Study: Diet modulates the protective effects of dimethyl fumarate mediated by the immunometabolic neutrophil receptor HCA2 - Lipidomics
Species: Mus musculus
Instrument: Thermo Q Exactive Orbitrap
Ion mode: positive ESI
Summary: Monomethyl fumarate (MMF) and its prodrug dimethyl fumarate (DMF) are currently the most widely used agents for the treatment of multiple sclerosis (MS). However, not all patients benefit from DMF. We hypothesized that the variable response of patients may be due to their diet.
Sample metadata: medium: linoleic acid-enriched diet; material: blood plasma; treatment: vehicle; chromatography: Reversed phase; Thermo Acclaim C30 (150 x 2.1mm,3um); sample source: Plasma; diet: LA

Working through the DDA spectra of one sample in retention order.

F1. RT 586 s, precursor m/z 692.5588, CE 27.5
>50% at m/z 184.074 [C5H15NO4P+].
<4% at m/z 86.097, 104.107, 125.000.
Result: Lipid PC O-30:0 (C38H78NO7P, [M+H]+); chains and positions are not fixed.

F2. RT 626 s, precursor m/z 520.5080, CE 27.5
>50% at m/z 264.269 [C18H34N+].
15-50% at m/z 282.280 [C18H36NO+].
4-15% at m/z 252.269 [C17H34N+].
<4% at m/z 60.045, 82.065, 95.086, 256.264.
Result: Fragments are those of a ceramide. Mass fits Cer 18:1;O2/16:0, C34H67NO3, as [M+H-H2O]+. Double-bond positions are not determined.

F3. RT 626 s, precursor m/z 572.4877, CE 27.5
>50% at m/z 57.070 [C4H9+], 91.950, 127.112 [C8H15O+], 355.286 [C21H39O4+], 383.316 [C23H43O4+], 411.348 [C25H47O4+].
15-50% at m/z 71.086 [C5H11+], 85.101 [C6H13+], 95.086 [C7H11+], 109.102 [C8H13+], 155.143 [C10H19O+], 183.175 [C12H23O+].
4-15% at m/z 81.070 [C6H9+], 83.086 [C6H11+].
Result: Level 3: TG 30:0 | C33H62O6 | [M+NH4]+.

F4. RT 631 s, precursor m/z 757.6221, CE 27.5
>50% at m/z 184.074 [C5H15NO4P+].
4-15% at m/z 86.097 [C5H12N+], 91.952, 146.982.
<4% at m/z 86.101, 125.001, 184.098, 206.995, 273.008, 276.761, 285.687, 552.505, 574.493, 586.406.
Result: Lipid SM 38:2;O2 (C43H85N2O6P, [M+H]+); chains and positions are not fixed.

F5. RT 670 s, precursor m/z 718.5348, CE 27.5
>50% at m/z 577.521 [C37H69O4+].
15-50% at m/z 71.086 [C5H11+], 83.086 [C6H11+], 95.086 [C7H11+].
4-15% at m/z 57.070 [C4H9+], 69.070 [C5H9+], 81.070 [C6H9+], 85.101 [C6H13+], 91.949, 97.102 [C7H13+], 109.102 [C8H13+], 135.117 [C10H15+], 239.237 [C16H31O+], 265.253 [C18H33O+].
Result: Level 3: PE 34:1 | C39H76NO8P | [M+H]+. Only the total of carbons and double bonds is known.

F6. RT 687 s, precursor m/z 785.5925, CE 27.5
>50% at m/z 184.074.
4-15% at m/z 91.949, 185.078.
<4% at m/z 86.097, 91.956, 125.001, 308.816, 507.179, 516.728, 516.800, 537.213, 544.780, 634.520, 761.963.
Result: No confident match or formula.

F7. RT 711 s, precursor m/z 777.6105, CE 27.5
>50% at m/z 184.074 [C5H15NO4P+].
15-50% at m/z 185.078, 186.078, 385.275, 386.279.
4-15% at m/z 67.055 [C5H7+], 79.054 [C6H7+], 81.070 [C6H9+], 91.054 [C7H7+], 93.070 [C7H9+], 95.086 [C7H11+], 107.086 [C8H11+], 392.293, 393.298.
Result: The ion is C42H86N2O8P+. Another ion of the same compound would help confirm this.

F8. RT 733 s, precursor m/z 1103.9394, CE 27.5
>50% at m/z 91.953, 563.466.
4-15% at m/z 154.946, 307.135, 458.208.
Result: No annotation.

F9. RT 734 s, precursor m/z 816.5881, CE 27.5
>50% at m/z 184.074.
15-50% at m/z 91.952, 146.982 [C2H5NaO4P+], 164.009 [C2H8NNaO4P+], 185.077, 186.078, 675.533.
4-15% at m/z 86.097 [C5H12N+], 120.967, 187.081, 498.439, 653.549, 757.519 [C43H75NaO7P+], 773.504.
Result: The ion is C46H84NNaO7P+. Another ion of the same compound would help confirm this.

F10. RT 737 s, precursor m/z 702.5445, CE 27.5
>50% at m/z 339.290 [C21H39O3+].
15-50% at m/z 311.258 [C19H35O3+], 364.261 [C18H39NO4P+].
4-15% at m/z 69.070 [C5H9+], 81.070 [C6H9+], 83.086 [C6H11+], 95.086 [C7H11+], 97.102 [C7H13+], 109.102 [C8H13+], 121.102 [C9H13+], 135.117 [C10H15+], 266.285 [C18H36N+], 313.274 [C19H37O3+].
<4% at m/z 57.070.
Result: Likely formula C39H76NO7P ([M+H]+, ion C39H77NO7P+). Class: Glycerophospholipids.

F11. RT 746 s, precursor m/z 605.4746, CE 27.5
>50% at m/z 411.348, 605.474 [C35H66NaO6+ (precursor)].
15-50% at m/z 57.070 [C4H9+], 71.086 [C5H11+], 81.070 [C6H9+], 83.086 [C6H11+], 85.101 [C6H13+], 95.086 [C7H11+], 109.102 [C8H13+], 155.143 [C10H19O+], 383.316, 405.298 [C23H42NaO4+], 433.331 [C25H46NaO4+].
4-15% at m/z 69.070 [C5H9+].
Result: Likely formula C35H66O6 ([M+Na]+, ion C35H66NaO6+).

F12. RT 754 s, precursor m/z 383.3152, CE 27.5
>50% at m/z 57.070 [C4H9+], 127.112 [C8H15O+].
15-50% at m/z 71.086 [C5H11+], 85.101 [C6H13+], 95.086 [C7H11+], 109.102 [C8H13+], 183.175 [C12H23O+], 383.316 [C23H43O4+ (precursor)].
4-15% at m/z 67.055 [C5H7+], 81.070 [C6H9+], 83.086 [C6H11+], 97.102 [C7H13+], 123.117 [C9H15+].
<4% at m/z 155.143.
Result: The ion is C23H43O4+.
